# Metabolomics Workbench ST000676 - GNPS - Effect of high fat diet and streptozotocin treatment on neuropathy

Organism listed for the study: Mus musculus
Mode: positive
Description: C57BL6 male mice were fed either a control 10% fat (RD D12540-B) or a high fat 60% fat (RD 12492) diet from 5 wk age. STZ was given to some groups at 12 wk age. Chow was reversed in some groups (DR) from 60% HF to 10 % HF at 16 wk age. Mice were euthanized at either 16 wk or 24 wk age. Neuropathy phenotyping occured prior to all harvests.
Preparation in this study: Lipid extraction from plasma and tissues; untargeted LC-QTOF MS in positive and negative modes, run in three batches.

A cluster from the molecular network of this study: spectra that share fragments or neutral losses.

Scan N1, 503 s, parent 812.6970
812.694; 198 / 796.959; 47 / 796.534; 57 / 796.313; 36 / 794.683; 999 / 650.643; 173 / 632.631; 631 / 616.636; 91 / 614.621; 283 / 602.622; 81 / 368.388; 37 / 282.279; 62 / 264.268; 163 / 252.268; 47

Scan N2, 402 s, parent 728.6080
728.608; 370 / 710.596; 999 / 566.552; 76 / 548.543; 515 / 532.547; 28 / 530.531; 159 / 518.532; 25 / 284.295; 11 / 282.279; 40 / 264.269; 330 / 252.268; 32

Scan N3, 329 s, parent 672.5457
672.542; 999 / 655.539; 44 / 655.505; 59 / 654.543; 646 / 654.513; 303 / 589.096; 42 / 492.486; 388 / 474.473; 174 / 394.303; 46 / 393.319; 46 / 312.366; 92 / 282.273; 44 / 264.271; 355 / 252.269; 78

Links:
N1 - N2: 84.089 (+C6H12)
N2 - N3: 56.062 (+C4H8)

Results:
N2: Head-group and chain ions give hexosylceramide: HexCer 18:1;O2/18:0, C42H81NO8, [M+H]+.
N1: The ion is C48H94NO8+. Class: Sphingolipids. Confidence 1.00.
N3: HexCer 18:1;O2/14:0, C38H73NO8, [M+H]+; hexosylceramide by its class-specific fragments.
